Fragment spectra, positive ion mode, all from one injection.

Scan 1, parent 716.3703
(375.2410,0.04)
(325.1124,0.08) [C12H21O10+]
(213.1848,0.59) [C13H25O2+]
(195.1742,0.33) [C13H23O+]
(177.1637,1.00) [C13H21+]
(163.0597,0.11) [C6H11O5+]
(145.0494,0.27) [C6H9O4+]
(127.0391,0.12) [C6H7O3+]
(121.1014,0.06) [C9H13+]
(97.0288,0.06) [C5H5O2+]
(85.0288,0.25) [C4H5O2+]
ID: C31H58NO17+; most likely C31H54O17 as [M+NH4]+. No structure assigned. RT = 227 s

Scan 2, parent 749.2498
(213.0962,0.05) [C7H17O7+]
(213.0757,1.00) [C10H13O5+]
(195.0652,0.69) [C10H11O4+]
(177.0547,0.28) [C10H9O3+]
(153.0547,0.10) [C8H9O3+]
(151.0390,1.00) [C8H7O3+]
(149.0595,0.10) [C9H9O2+]
(133.0284,0.08) [C8H5O2+]
(125.0234,0.09) [C6H5O3+]
(123.0444,0.04) [C7H7O2+]
(107.0494,0.99) [C7H7O+]
ID: Tentative composition C32H45O20+. RT = 220 s.
Ranked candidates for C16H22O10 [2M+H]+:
- Secologanate, C=CC1C(OC2OC(CO)C(O)C(O)C2O)OC=C(C(=O)O)C1CC=O, p=0.14
- Secologanic acid, C=CC1C(OC2OC(CO)C(O)C(O)C2O)OC=C2C(=O)OC(O)CC21, p=0.10
- something else, p=0.76

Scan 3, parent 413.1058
(413.1057,1.00) [C16H22NaO11+ (precursor)]
(369.1171,0.08) [C15H22NaO9+ loss of CO2]
(255.0840,0.08) [C10H16NaO6+]
(251.0527,0.42) [C10H12NaO6+]
(233.0419,0.07) [C10H10NaO5+]
(222.2767,0.02)
(181.0113,0.04) [C6H6NaO5+]
(156.0313,0.03)
ID: [M+Na]+ of Secologanoside 7-methyl ester (C16H22O11); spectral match. C=CC1C(OC2OC(CO)C(O)C(O)C2O)OC=C(C(=O)O)C1CC(=O)O No standard was run, so an isomer is possible. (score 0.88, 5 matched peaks). RT = 213 s

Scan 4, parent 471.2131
(471.2124,1.00) [C25H31N2O7+ (precursor)]
(439.1861,0.44) [C24H27N2O6+ loss of CH4O]
(339.1700,0.10) [C20H23N2O3+]
(307.1438,0.14) [C19H19N2O2+]
ID: C25H31N2O7+; most likely C25H30N2O7 as [M+H]+. No structure assigned. RT = 229 s.
Ranked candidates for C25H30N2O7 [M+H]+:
- CC=C1CN2CCC34C(=C(C(=O)OC)C1CC23)Nc1c(OC2OCC(O)C(O)C2O)cccc14, p=0.16
- something else, p=0.84

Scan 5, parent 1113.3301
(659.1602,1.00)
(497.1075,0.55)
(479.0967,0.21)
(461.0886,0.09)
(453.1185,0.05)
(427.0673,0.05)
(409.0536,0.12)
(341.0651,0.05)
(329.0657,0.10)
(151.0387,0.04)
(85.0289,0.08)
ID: No confident match or formula. RT = 229 s

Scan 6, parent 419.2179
(419.2181,1.00) [C22H31N2O6+ (precursor)]
(378.0876,0.13)
(377.0827,0.02)
(359.1964,0.20) [C20H27N2O4+ loss of C2H4O2]
(330.1571,0.01)
(315.1346,0.02) [C17H19N2O4+]
(299.1753,0.02) [C18H23N2O2+]
(249.1233,0.01) [C13H17N2O3+]
(222.1128,0.01) [C12H16NO3+]
(177.1021,0.01) [C10H13N2O+]
(167.0704,0.01) [C9H11O3+]
(152.1072,0.01) [C9H14NO+]
(150.0914,0.10) [C9H12NO+]
(122.0965,0.01) [C8H12N+]
(120.0809,0.01) [C8H10N+]
ID: Ion formula C22H31N2O6+; adduct and structure open. RT = 224 s

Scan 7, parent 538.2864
(227.1641,1.00) [C13H23O3+]
(209.1535,0.12) [C13H21O2+]
(191.1432,0.08) [C13H19O+]
(167.1067,0.27) [C10H15O2+]
(165.1276,0.09) [C11H17O+]
(151.1121,0.16) [C10H15O+]
(147.1169,0.06) [C11H15+]
(133.1015,0.05) [C10H13+]
(133.0494,0.09) [C5H9O4+]
(123.1170,0.35) [C9H15+]
(115.0393,0.10) [C5H7O3+]
(87.0445,0.10) [C4H7O2+]
ID: C24H44NO12+; most likely C24H40O12 as [M+NH4]+. No structure assigned. RT = 227 s

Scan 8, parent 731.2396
(357.1173,0.11) [C16H21O9+]
(339.1068,0.08) [C16H19O8+]
(213.0757,0.14) [C10H13O5+]
(195.0652,1.00) [C10H11O4+]
(177.0546,0.45) [C10H9O3+]
(153.0545,0.07) [C8H9O3+]
(151.0390,0.95) [C8H7O3+]
(149.0597,0.12) [C9H9O2+]
(125.0234,0.25) [C6H5O3+]
(123.0441,0.08) [C7H7O2+]
(109.0285,0.04) [C6H5O2+]
(107.0494,0.22) [C7H7O+]
(95.0496,0.12) [C6H7O+]
ID: Tentative composition C32H43O19+. RT = 218 s

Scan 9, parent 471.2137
(471.2127,1.00) [C25H31N2O7+ (precursor)]
(439.1863,0.42) [C24H27N2O6+ loss of CH4O]
(403.9997,0.02)
(339.1696,0.08) [C20H23N2O3+]
(307.1435,0.14) [C19H19N2O2+]
(303.7391,0.02)
(291.1342,0.03) [C15H19N2O4+]
(236.9542,0.02)
(135.0453,0.02)
ID: C25H31N2O7+; most likely C25H30N2O7 as [M+H]+. No structure assigned. Class: Strychnos alkaloids. RT = 213 s.
Ranked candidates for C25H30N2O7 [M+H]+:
- CC=C1CN2CCC34C(=C(C(=O)OC)C1CC23)Nc1c(OC2OCC(O)C(O)C2O)cccc14, p=0.16
- something else, p=0.84

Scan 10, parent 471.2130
(471.2124,1.00) [C25H31N2O7+ (precursor)]
(439.1860,0.49) [C24H27N2O6+ loss of CH4O]
(339.1702,0.10) [C20H23N2O3+]
(307.1439,0.14) [C19H19N2O2+]
ID: C25H31N2O7+; most likely C25H30N2O7 as [M+H]+. No structure assigned. Class: Strychnos alkaloids. RT = 228 s.
Ranked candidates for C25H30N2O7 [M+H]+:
- CC=C1CN2CCC34C(=C(C(=O)OC)C1CC23)Nc1c(OC2OCC(O)C(O)C2O)cccc14, p=0.16
- something else, p=0.84

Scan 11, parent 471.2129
(471.2128,1.00) [C25H31N2O7+ (precursor)]
(443.1574,0.03)
(439.1861,0.40) [C24H27N2O6+ loss of CH4O]
(425.1476,0.14) [C23H23NO7+•]
(339.1697,0.08) [C20H23N2O3+]
(309.1590,0.13) [C19H21N2O2+]
(307.1440,0.12) [C19H19N2O2+]
(232.0964,0.02) [C13H14NO3+]
ID: C25H31N2O7+; most likely C25H30N2O7 as [M+H]+. No structure assigned. Class: Strychnos alkaloids. RT = 231 s.
Ranked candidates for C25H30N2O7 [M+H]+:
- CC=C1CN2CCC34C(=C(C(=O)OC)C1CC23)Nc1c(OC2OCC(O)C(O)C2O)cccc14, p=0.16
- something else, p=0.84

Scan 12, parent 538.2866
(227.1639,1.00) [C13H23O3+]
(227.1297,0.05)
(209.1536,0.21) [C13H21O2+]
(191.1434,0.16) [C13H19O+]
(173.1334,0.07) [C13H17+]
(167.1064,0.21) [C10H15O2+]
(165.1277,0.06) [C11H17O+]
(151.1116,0.19) [C10H15O+]
(147.1169,0.07) [C11H15+]
(133.1016,0.05) [C10H13+]
(133.0495,0.11) [C5H9O4+]
(123.1169,0.32) [C9H15+]
(115.0395,0.09) [C5H7O3+]
(97.0292,0.05) [C5H5O2+]
(87.0449,0.07) [C4H7O2+]
ID: C24H44NO12+; most likely C24H40O12 as [M+NH4]+. No structure assigned. RT = 229 s

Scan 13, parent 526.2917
(526.2917,1.00) [C29H40N3O6+ (precursor)]
(509.2658,0.06) [C29H37N2O6+ loss of NH3]
(509.1991,0.03)
(466.2710,0.24) [C27H36N3O4+ loss of C2H4O2]
(448.2594,0.05) [C27H34N3O3+ loss of C2H6O3]
(364.2382,0.18) [C23H30N3O+]
(257.1649,0.76) [C16H21N2O+]
(255.1489,0.04) [C16H19N2O+]
(240.1379,0.09) [C16H18NO+]
ID: C29H40N3O6+; most likely C29H39N3O6 as [M+H]+. No structure assigned. RT = 227 s

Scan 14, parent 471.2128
(471.2124,1.00) [C25H31N2O7+ (precursor)]
(439.1863,0.43) [C24H27N2O6+ loss of CH4O]
(339.1704,0.10) [C20H23N2O3+]
(307.1436,0.13) [C19H19N2O2+]
ID: C25H31N2O7+; most likely C25H30N2O7 as [M+H]+. No structure assigned. RT = 222 s.
Ranked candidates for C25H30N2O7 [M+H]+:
- CC=C1CN2CCC34C(=C(C(=O)OC)C1CC23)Nc1c(OC2OCC(O)C(O)C2O)cccc14, p=0.16
- something else, p=0.84

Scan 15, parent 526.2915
(526.2916,1.00) [C29H40N3O6+ (precursor)]
(509.2661,0.06) [C29H37N2O6+ loss of NH3]
(508.2816,0.06) [C29H38N3O5+ loss of H2O]
(466.2692,0.27) [C27H36N3O4+ loss of C2H4O2]
(434.2464,0.05)
(364.2384,0.22) [C23H30N3O+]
(333.8540,0.04)
(257.1647,0.82) [C16H21N2O+]
(255.1476,0.06)
(240.1379,0.08) [C16H18NO+]
(185.1170,0.10) [C10H17O3+]
(167.1066,0.04) [C10H15O2+]
ID: C29H40N3O6+; most likely C29H39N3O6 as [M+H]+. No structure assigned. RT = 228 s

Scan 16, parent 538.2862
(227.1641,0.30) [C13H23O3+]
(223.1810,0.05)
(209.1533,1.00) [C13H21O2+]
(191.1429,0.63) [C13H19O+]
(173.1325,0.42) [C13H17+]
(167.1433,0.18) [C11H19O+]
(161.1321,0.20) [C12H17+]
(153.0910,0.15) [C9H13O2+]
(151.1116,0.12) [C10H15O+]
(149.1326,0.11) [C11H17+]
(147.1168,0.06) [C11H15+]
(139.1121,0.07) [C9H15O+]
(135.1170,0.08) [C10H15+]
(135.0807,0.05) [C9H11O+]
(133.1012,0.29) [C10H13+]
(133.0495,0.31) [C5H9O4+]
(123.1172,0.10) [C9H15+]
(121.1013,0.09) [C9H13+]
(115.0391,0.38) [C5H7O3+]
(109.1014,0.20) [C8H13+]
(109.0651,0.10) [C7H9O+]
(97.0290,0.15) [C5H5O2+]
(95.0857,0.06) [C7H11+]
(95.0496,0.07) [C6H7O+]
(87.0444,0.15) [C4H7O2+]
(85.0289,0.11) [C4H5O2+]
(83.0497,0.20) [C5H7O+]
(69.0342,0.08) [C4H5O+]
ID: C24H44NO12+; most likely C24H40O12 as [M+NH4]+. No structure assigned. RT = 231 s

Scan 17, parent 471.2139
(471.2122,1.00) [C25H31N2O7+ (precursor)]
(439.1858,0.46) [C24H27N2O6+ loss of CH4O]
(339.1689,0.09) [C20H23N2O3+]
(307.1430,0.13) [C19H19N2O2+]
(291.1333,0.03) [C15H19N2O4+]
ID: C25H31N2O7+; most likely C25H30N2O7 as [M+H]+. No structure assigned. RT = 214 s.
Ranked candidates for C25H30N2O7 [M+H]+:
- CC=C1CN2CCC34C(=C(C(=O)OC)C1CC23)Nc1c(OC2OCC(O)C(O)C2O)cccc14, p=0.16
- something else, p=0.84

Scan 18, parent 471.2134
(471.2127,1.00) [C25H31N2O7+ (precursor)]
(439.1861,0.43) [C24H27N2O6+ loss of CH4O]
(339.1707,0.11) [C20H23N2O3+]
(307.1442,0.13) [C19H19N2O2+]
ID: C25H31N2O7+; most likely C25H30N2O7 as [M+H]+. No structure assigned. RT = 216 s.
Ranked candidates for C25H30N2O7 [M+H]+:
- CC=C1CN2CCC34C(=C(C(=O)OC)C1CC23)Nc1c(OC2OCC(O)C(O)C2O)cccc14, p=0.16
- something else, p=0.84

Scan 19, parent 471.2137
(471.2126,1.00) [C25H31N2O7+ (precursor)]
(439.1862,0.50) [C24H27N2O6+ loss of CH4O]
(339.1690,0.10) [C20H23N2O3+]
(307.1440,0.13) [C19H19N2O2+]
(147.0440,0.03) [C9H7O2+]
ID: C25H31N2O7+; most likely C25H30N2O7 as [M+H]+. No structure assigned. RT = 215 s.
Ranked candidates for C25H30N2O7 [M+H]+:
- CC=C1CN2CCC34C(=C(C(=O)OC)C1CC23)Nc1c(OC2OCC(O)C(O)C2O)cccc14, p=0.16
- something else, p=0.84

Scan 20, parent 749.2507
(213.0961,0.04) [C7H17O7+]
(213.0756,0.88) [C10H13O5+]
(195.0652,0.58) [C10H11O4+]
(177.0547,0.29) [C10H9O3+]
(153.0544,0.10) [C8H9O3+]
(151.0390,1.00) [C8H7O3+]
(149.0597,0.10) [C9H9O2+]
(133.0285,0.07) [C8H5O2+]
(125.0236,0.09) [C6H5O3+]
(107.0494,0.86) [C7H7O+]
ID: Tentative composition C32H45O20+. RT = 217 s.
Ranked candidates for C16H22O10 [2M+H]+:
- Secologanate, C=CC1C(OC2OC(CO)C(O)C(O)C2O)OC=C(C(=O)O)C1CC=O, p=0.14
- Secologanic acid, C=CC1C(OC2OC(CO)C(O)C(O)C2O)OC=C2C(=O)OC(O)CC21, p=0.10
- something else, p=0.76

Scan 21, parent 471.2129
(471.2124,1.00) [C25H31N2O7+ (precursor)]
(439.1861,0.45) [C24H27N2O6+ loss of CH4O]
(339.1701,0.10) [C20H23N2O3+]
(307.1441,0.14) [C19H19N2O2+]
ID: C25H31N2O7+; most likely C25H30N2O7 as [M+H]+. No structure assigned. RT = 219 s.
Ranked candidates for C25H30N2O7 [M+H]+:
- CC=C1CN2CCC34C(=C(C(=O)OC)C1CC23)Nc1c(OC2OCC(O)C(O)C2O)cccc14, p=0.16
- something else, p=0.84

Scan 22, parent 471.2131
(471.2125,1.00) [C25H31N2O7+ (precursor)]
(439.1857,0.41) [C24H27N2O6+ loss of CH4O]
(339.1703,0.08) [C20H23N2O3+]
(307.1438,0.13) [C19H19N2O2+]
(147.0440,0.02) [C9H7O2+]
ID: C25H31N2O7+; most likely C25H30N2O7 as [M+H]+. No structure assigned. Class: Strychnos alkaloids. RT = 223 s.
Ranked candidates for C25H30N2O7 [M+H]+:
- CC=C1CN2CCC34C(=C(C(=O)OC)C1CC23)Nc1c(OC2OCC(O)C(O)C2O)cccc14, p=0.16
- something else, p=0.84

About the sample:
Sample origin: Catharanthus
Instrument: Orbitrap Fusion
Material: leaf
Setting: botanical garden, adult live plants
Dataset: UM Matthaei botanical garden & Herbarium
Tags: Plant peptides
